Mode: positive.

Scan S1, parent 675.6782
10-100%: m/z 338.341 [C22H44NO+]	321.315 [C22H41O+]	675.675 [C44H87N2O2+ precursor]	303.305 [C22H39+]
Which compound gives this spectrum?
Composition C44H87N2O2+; not identified further. Class: Fatty Acyls. RT = 4.5 min

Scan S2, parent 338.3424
10-100%: m/z 338.342 [C22H44NO+ precursor]	321.316 [C22H41O+ loss of NH3]	303.305 [C22H39+ loss of H2O + NH3]	135.116 [C10H15+]	149.132 [C11H17+]	83.086 [C6H11+]	121.101 [C9H13+]	97.101 [C7H13+]	69.071	163.147 [C12H19+]	95.086 [C7H11+]	57.072	268.264 [C17H34NO+ loss of C5H10]	81.070 [C6H9+]	109.101 [C8H13+]
0-10%: m/z 111.117 [C8H15+]	282.280 [C18H36NO+ loss of C4H8]	254.248 [C16H32NO+ loss of C6H12]	128.106 [C7H14NO+]	114.091 [C6H12NO+]	123.116 [C9H15+]	177.163 [C13H21+]	226.216 [C14H28NO+]	240.233 [C15H30NO+ loss of C7H14]	296.331	55.057	125.095 [C8H13O+]	198.184 [C12H24NO+]
Which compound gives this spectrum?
[M+H]+ of FA 22:1 amide, C22H43NO; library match, given at the level the spectrum supports. Class: fatty acid amide. RT = 4.5 min

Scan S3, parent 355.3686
10-100%: m/z 338.342 [C22H44NO+ loss of NH3]	321.316	303.305
0-10%: m/z 135.116 [C10H15+]	149.132 [C11H17+]	97.102 [C7H13+]	83.086 [C6H11+]	121.101 [C9H13+]	69.071	163.147 [C12H19+]	95.086 [C7H11+]	268.262	355.373	282.279 [C18H36NO+ loss of C4H11N]	57.072	111.117 [C8H15+]	240.232 [C15H30NO+]	125.095 [C8H13O+]	81.070 [C6H9+]	337.269	254.247 [C16H32NO+]	109.101 [C8H13+]	114.091 [C6H12NO+]	226.216 [C14H28NO+]	212.201	128.107	123.116	177.163
Best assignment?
Best ion formula, uncertain: C22H47N2O+. RT = 4.5 min

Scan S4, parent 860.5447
10-100%: m/z 385.274 [C25H37O3+]	361.274 [C23H37O3+]	860.544 [C48H79NO10P+ precursor]	843.517 [C48H76O10P+ loss of NH3]	825.503 [C48H74O9P+ loss of H2O + NH3]
0-10%: m/z 671.507	269.225
Annotation?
Best ion formula, uncertain: C48H79NO10P+. RT = 4.6 min

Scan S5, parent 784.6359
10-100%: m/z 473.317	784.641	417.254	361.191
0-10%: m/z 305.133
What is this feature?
Unknown. RT = 4.7 min

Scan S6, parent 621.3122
10-100%: m/z 621.312 [C33H51O7P2+ precursor]	509.185 [C25H35O7P2+]	565.246 [C29H43O7P2+ loss of C4H8]
0-10%: m/z 453.125	279.115 [C15H20O3P+]	223.052 [C11H12O3P+]	335.179	271.205 [C19H27O+]	397.063	433.150	215.143 [C15H19O+]	338.343	297.126	241.196	377.094
What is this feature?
Likely formula C33H50O7P2 ([M+H]+, ion C33H51O7P2+). Class: Benzene and substituted derivatives. RT = 4.7 min.
Chance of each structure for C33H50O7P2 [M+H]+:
  CC(C)(C)c1ccc(OP2OCC3(CO2)COP(=O)(Oc2ccc(C(C)(C)C)cc2C(C)(C)C)OC3)c(C(C)(C)C)c1 0.30
  CC(C)(C)c1ccc(OP2(=O)OCC3(CO2)COP(=O)(c2ccc(C(C)(C)C)cc2C(C)(C)C)OC3)c(C(C)(C)C)c1 (in silico) 0.04
  something else 0.66

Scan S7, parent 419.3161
10-100%: m/z 419.317 [C26H43O4+ precursor]	149.023 [C8H5O3+]	275.165 [C17H23O3+]	71.087	127.148 [C9H19+]	85.101 [C6H13+]
0-10%: m/z 293.176 [C17H25O4+]	57.072	167.034 [C8H7O4+]
Annotation?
Composition C26H43O4+; not identified further. Class: Benzene and substituted derivatives. RT = 4.8 min

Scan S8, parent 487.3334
10-100%: m/z 487.334 [C30H48O3P+ precursor]	375.209 [C22H32O3P+]	431.272 [C26H40O3P+ loss of C4H8]	319.146 [C18H24O3P+]	263.083 [C14H16O3P+]
Annotation?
Likely formula C30H47O3P ([M+H]+, ion C30H48O3P+). Class: Benzene and substituted derivatives. RT = 4.9 min.
Chance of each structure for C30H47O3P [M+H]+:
  CCP(=O)(Oc1ccc(C(C)(C)C)cc1C(C)(C)C)Oc1ccc(C(C)(C)C)cc1C(C)(C)C (in silico) 0.08
  bis(2,4-ditert-butyl-6-methylphenyl) hydrogen phosphite, Cc1cc(C(C)(C)C)cc(C(C)(C)C)c1OP(O)Oc1c(C)cc(C(C)(C)C)cc1C(C)(C)C 0.06
  bis(2,4-ditert-butylphenyl) ethyl phosphite, CCOP(Oc1ccc(C(C)(C)C)cc1C(C)(C)C)Oc1ccc(C(C)(C)C)cc1C(C)(C)C 0.04
  bis(2,6-ditert-butyl-4-methylphenyl) hydrogen phosphite, Cc1cc(C(C)(C)C)c(OP(O)Oc2c(C(C)(C)C)cc(C)cc2C(C)(C)C)c(C(C)(C)C)c1 0.04
  something else 0.78

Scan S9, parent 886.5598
10-100%: m/z 385.275 [C25H37O3+]	387.290 [C25H39O3+]	886.559 [C50H81NO10P+ precursor]	869.532 [C50H78O10P+ loss of NH3]	851.529
0-10%: m/z 697.516	851.493	833.536	697.546	701.540	400.372	400.389
Which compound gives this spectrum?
Likely formula C50H77O10P ([M+NH4]+, ion C50H81NO10P+). Class: Glycerophospholipids. RT = 5.0 min

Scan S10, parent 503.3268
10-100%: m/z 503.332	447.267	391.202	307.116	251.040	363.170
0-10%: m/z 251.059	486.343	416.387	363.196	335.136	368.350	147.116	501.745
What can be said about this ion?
Unassigned. RT = 5.1 min

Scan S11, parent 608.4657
10-100%: m/z 608.466 [C32H67NO7P+ precursor]	184.073 [C5H15NO4P+]	590.458
0-10%: m/z 104.108	425.402	606.524	258.112	124.999
Identity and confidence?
Level 3: LPC 24:0 | C32H66NO7P | [M+H]+. Branching and the place of the chain on the backbone are not determined. RT = 5.1 min

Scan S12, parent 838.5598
10-100%: m/z 339.290 [C21H39O3+]	385.273	838.561 [C46H81NO10P+ precursor]	821.538	803.518 [C46H76O9P+ loss of H2O + NH3]
0-10%: m/z 649.525	785.542
Annotation?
Best ion formula, uncertain: C46H81NO10P+. RT = 5.1 min

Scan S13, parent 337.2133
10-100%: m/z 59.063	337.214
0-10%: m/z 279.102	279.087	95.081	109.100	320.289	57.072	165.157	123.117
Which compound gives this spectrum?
Unknown. RT = 5.2 min

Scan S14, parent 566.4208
10-100%: m/z 566.416 [C29H61NO7P+ precursor]	425.400 [C27H53O3+]	548.407 [C29H59NO6P+ loss of H2O]
0-10%: m/z 505.364 [C27H54O6P+ loss of C2H7NO]	394.401	312.369	311.288	531.484
Best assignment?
lysophosphatidylethanolamine; LPE 24:0; C29H60NO7P; [M+H]+. RT = 5.2 min

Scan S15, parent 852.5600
10-100%: m/z 575.504 [C37H67O4+]	852.557 [C43H83NO13P+ precursor]	835.536 [C43H80O13P+ loss of NH3]	184.074
0-10%: m/z 834.598	678.517	312.364	765.443
Annotation?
Level 3: PI 34:2 | C43H79O13P | [M+NH4]+. Sum composition; the individual chains are not resolved. RT = 5.3 min

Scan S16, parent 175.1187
10-100%: m/z 175.119 [C6H15N4O2+ precursor]	70.066	116.071 [C5H10NO2+ loss of CH5N3]
0-10%: m/z 130.097 [C5H12N3O+ loss of CH3NO]	60.058	158.092 [C6H12N3O2+ loss of NH3]	157.106	112.088 [C5H10N3+ loss of CH5NO2]	72.082	71.049 [C4H7O+]	68.051
What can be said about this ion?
Putatively Arginine (C6H14N4O2, [M+H]+): C(CCNC(=N)N)C(N)C(=O)O. Belongs to Carboxylic acids and derivatives. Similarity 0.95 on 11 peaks. RT = 5.3 min

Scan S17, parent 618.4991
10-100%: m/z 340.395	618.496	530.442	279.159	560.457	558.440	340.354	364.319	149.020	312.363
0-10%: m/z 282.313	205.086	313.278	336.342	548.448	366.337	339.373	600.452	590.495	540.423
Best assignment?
No annotation. RT = 5.4 min

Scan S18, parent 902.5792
10-100%: m/z 625.521	902.573 [C47H85NO13P+ precursor]	885.547 [C47H82O13P+ loss of NH3]
0-10%: m/z 339.289 [C21H39O3+]
What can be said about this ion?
Composition C47H85NO13P+; not identified further. Class: Glycerophospholipids. RT = 5.4 min

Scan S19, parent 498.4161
10-100%: m/z 463.378 [C29H51O4+ loss of H2O + NH3]	165.090 [C10H13O2+]	498.415 [C29H56NO5+ precursor]	211.096 [C11H15O4+]	440.443	193.086 [C11H13O3+]
0-10%: m/z 480.447	481.394	422.434	137.094	463.442	312.362
What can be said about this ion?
Likely formula C29H52O5 ([M+NH4]+, ion C29H56NO5+). RT = 5.5 min

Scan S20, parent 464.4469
10-100%: m/z 464.447 [C30H58NO2+ precursor]	264.266	447.359	149.022
0-10%: m/z 447.416	446.444	74.097 [C4H12N+]	429.361	111.090	320.289	447.335	165.089	417.331	252.266	429.378	307.188	282.280 [C18H36NO+]	167.036	141.161	447.396	408.357	406.397	71.086 [C5H11+]	429.398	57.070 [C4H9+]	341.018	447.445	429.424
Identity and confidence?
ceramide; Cer 18:1;O2/12:0; C30H59NO3; [M+H-H2O]+. Double-bond positions are not determined. RT = 5.5 min

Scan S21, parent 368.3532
10-100%: m/z 282.316 [C19H40N+ loss of C4H6O2]	368.353 [C23H46NO2+ precursor]	326.343 [C21H44NO+ loss of C2H2O]	308.332 [C21H42N+ loss of C2H4O2]
0-10%: m/z 312.326 [C20H42NO+ loss of C3H4O]	324.326	70.067	298.312
Best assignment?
Composition C23H46NO2+; not identified further. RT = 5.5 min

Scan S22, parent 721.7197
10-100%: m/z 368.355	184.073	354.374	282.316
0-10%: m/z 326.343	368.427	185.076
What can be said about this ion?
Not annotated. RT = 5.6 min

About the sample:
Sample origin: Mus musculus
Strain: C57BL/6
Time: 24 weeks of age
Material: dorsal root ganglia
Treatment: high-fat diet plus streptozotocin, diet reversed to control
Data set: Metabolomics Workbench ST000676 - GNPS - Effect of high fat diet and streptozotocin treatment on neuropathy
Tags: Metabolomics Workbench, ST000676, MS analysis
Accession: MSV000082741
